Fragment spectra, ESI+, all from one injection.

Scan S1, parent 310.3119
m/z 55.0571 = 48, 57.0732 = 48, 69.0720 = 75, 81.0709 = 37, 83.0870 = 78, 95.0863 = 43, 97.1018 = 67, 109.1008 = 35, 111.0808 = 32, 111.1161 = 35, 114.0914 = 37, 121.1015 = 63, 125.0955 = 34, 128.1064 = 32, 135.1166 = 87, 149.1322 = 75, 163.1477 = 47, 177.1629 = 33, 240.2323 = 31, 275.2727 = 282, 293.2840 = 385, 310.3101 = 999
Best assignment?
The ion is C20H40NO+. Likely class: Fatty Acyls. tR 3.6 min.

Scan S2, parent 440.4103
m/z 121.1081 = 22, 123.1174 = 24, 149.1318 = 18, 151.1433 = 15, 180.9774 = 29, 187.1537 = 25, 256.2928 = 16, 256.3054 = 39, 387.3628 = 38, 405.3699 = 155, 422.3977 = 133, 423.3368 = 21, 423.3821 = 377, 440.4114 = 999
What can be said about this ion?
The ion is C27H54NO3+. tR 3.0 min.

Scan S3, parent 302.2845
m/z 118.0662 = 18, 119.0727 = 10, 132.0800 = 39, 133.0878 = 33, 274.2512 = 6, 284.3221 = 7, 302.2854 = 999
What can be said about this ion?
Best formula C21H35N as [M+H]+; not identified further. tR 5.0 min.

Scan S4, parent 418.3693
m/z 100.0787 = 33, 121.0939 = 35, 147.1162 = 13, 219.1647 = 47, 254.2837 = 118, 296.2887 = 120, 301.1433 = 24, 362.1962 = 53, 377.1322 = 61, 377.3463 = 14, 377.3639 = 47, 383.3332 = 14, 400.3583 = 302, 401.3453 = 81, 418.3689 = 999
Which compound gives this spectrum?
The ion is C27H48NO2+. tR 4.9 min.

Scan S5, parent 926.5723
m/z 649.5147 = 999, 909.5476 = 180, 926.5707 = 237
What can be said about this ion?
Ion C49H85NO13P+, likely [M+NH4]+ of C49H81O13P; structure open. Likely class: Glycerophospholipids. tR 5.3 min.

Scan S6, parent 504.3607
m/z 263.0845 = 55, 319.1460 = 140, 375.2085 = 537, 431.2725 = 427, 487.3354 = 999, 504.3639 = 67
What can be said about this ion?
The ion is C30H51NO3P+. This ion alone may not settle the call. tR 5.0 min.

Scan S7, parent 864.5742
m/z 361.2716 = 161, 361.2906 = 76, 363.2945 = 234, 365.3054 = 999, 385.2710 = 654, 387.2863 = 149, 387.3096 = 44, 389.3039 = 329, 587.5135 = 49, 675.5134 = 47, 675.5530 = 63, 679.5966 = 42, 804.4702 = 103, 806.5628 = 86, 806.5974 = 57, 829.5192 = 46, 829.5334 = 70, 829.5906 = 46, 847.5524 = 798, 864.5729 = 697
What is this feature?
The ion is C48H83NO10P+. Likely class: Glycerophospholipids. tR 5.2 min.

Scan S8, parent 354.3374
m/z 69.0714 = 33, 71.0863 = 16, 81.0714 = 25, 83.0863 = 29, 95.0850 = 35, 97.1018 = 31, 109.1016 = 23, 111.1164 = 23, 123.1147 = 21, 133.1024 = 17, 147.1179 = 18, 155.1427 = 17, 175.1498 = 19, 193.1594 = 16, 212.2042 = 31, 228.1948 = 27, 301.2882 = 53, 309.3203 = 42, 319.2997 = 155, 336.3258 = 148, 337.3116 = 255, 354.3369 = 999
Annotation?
The ion is C22H44NO2+. tR 2.5 min.

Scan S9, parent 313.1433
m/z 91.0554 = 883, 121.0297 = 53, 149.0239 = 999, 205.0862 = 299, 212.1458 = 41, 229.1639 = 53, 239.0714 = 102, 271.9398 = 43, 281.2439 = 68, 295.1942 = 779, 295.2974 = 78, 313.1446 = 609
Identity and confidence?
[M+H]+ of C19H20O4: Benzyl butyl phthalate, CCCCOC(=O)c1ccccc1C(=O)OCc1ccccc1, or an isomer much like it. Likely class: Benzene and substituted derivatives. tR 2.3 min.
Ranked candidates for C19H20O4 [M+H]+: 91% Benzyl butyl phthalate, CCCCOC(=O)c1ccccc1C(=O)OCc1ccccc1; 9% none of these

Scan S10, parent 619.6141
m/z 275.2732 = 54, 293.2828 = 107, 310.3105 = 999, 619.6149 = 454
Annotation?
The ion is C40H79N2O2+. tR 3.6 min.

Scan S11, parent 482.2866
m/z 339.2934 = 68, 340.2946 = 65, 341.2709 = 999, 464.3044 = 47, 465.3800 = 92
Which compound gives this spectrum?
The ion is C22H45NO8P+. Likely class: Glycerophospholipids. tR 1.8 min.

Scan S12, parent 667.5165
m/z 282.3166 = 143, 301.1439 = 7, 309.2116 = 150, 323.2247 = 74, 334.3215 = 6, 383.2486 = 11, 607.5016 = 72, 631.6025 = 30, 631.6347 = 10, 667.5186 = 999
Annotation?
Unknown. tR 3.3 min.

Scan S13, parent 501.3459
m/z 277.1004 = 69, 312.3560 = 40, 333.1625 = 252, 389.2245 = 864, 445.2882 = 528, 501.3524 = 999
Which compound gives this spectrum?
Ion C31H50O3P+, likely [M+H]+ of C31H49O3P; structure open. Likely class: Benzene and substituted derivatives. tR 5.3 min.

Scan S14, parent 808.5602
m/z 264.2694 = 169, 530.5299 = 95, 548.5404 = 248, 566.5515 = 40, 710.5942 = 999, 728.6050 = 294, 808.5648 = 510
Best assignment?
Ion C42H82NO11S+, likely [M+H]+ of C42H81NO11S; structure open. Likely class: Sphingolipids. tR 5.7 min.
Ranked candidates for C42H81NO11S [M+H]+: 23% CCCCCCCCCCCCCC=CC(O)C(COC1OC(CO)C(OS(=O)(=O)O)C(O)C1O)NC(=O)CCCCCCCCCCCCCCCCC; 4% CCCCCC=CC(O)C(COC1OC(CO)C(O)C(OSOOO)C1O)NC(=O)CCCCCCCCCCCCCCCCCCCCCCCCC; 73% none of these

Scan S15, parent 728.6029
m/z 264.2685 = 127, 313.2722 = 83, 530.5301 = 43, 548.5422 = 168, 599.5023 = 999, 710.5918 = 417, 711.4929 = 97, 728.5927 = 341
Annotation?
The ion is C42H82NO8+. Likely class: Sphingolipids. May be an in-source fragment of S14. tR 5.7 min.

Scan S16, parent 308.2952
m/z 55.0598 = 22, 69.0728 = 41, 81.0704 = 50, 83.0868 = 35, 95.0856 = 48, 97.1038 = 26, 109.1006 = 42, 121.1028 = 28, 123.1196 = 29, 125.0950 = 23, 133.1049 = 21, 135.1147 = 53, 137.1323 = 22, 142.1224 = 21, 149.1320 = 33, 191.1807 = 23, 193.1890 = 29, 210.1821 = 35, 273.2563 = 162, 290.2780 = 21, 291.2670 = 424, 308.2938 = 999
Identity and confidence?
The ion is C20H38NO+. tR 3.0 min.

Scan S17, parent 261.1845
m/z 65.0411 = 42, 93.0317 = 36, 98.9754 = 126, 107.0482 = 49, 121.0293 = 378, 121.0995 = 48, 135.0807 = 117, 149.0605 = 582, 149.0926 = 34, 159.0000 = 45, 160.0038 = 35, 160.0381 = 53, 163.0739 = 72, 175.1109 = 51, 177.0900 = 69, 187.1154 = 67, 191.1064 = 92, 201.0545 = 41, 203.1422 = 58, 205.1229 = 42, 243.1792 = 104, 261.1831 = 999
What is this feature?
The ion is C17H25O2+. tR 1.6 min.

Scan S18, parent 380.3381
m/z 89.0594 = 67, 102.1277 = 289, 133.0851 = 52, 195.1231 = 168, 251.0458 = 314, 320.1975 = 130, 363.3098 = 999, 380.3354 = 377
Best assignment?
The ion is C20H46NO5+. Likely class: Organooxygen compounds. tR 1.8 min.

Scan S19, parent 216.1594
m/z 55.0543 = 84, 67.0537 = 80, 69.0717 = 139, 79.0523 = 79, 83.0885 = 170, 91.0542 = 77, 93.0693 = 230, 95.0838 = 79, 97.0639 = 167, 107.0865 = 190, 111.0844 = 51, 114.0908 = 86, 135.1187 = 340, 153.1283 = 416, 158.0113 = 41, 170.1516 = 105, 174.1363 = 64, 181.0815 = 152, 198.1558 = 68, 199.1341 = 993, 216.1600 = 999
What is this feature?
The ion is C11H22NO3+. tR 2.5 min.

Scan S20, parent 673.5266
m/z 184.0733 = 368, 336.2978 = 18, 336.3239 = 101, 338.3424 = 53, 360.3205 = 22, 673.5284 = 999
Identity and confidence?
sphingomyelin; SM 32:2;O2; C37H73N2O6P; [M+H]+. tR 4.5 min.

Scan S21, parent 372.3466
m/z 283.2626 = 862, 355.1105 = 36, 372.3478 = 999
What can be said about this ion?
The ion is C22H46NO3+. tR 1.9 min.
Ranked candidates for C22H46NO3 [M]+: 30% 2-hexadecanoyloxyethyl-(2-hydroxyethyl)-dimethylazanium, CCCCCCCCCCCCCCCC(=O)OCC[N+](C)(C)CCO; 70% none of these

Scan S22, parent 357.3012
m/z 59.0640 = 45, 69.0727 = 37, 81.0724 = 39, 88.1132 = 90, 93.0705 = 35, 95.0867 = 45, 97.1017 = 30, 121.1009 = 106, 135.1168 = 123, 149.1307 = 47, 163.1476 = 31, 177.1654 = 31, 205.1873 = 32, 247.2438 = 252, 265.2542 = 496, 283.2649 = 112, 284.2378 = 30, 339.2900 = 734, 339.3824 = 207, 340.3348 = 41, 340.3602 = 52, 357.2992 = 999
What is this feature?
Lipid MG 18:1 (C21H40O4, [M+H]+); chains and positions are not fixed. tR 2.8 min.

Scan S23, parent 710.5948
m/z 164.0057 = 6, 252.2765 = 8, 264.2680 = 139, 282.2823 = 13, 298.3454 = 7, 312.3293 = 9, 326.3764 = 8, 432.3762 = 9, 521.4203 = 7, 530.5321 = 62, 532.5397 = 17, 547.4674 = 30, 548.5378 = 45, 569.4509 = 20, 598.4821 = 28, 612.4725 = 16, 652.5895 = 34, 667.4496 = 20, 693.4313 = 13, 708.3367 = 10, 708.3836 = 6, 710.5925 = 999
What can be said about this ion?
Ion C42H80NO7+, likely [M+H-H2O]+ of C42H81NO8; structure open. tR 5.7 min.

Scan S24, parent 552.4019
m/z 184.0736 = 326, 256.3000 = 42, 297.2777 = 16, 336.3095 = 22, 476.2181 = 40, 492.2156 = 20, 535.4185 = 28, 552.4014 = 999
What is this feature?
Ion C28H59NO7P+, likely [M+H]+ of C28H58NO7P; structure open. Likely class: Glycerophospholipids. tR 3.1 min.

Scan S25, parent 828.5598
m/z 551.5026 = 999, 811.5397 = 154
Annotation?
[M+NH4]+ of PI 32:0, C41H79O13P (rule-based lipid annotation). Only the total of carbons and double bonds is known. tR 5.6 min.

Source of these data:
Species: Mus musculus
Strain: C57BL/6
Time: 24 weeks of age
Treatment: control diet
Material: dorsal root ganglia
Study: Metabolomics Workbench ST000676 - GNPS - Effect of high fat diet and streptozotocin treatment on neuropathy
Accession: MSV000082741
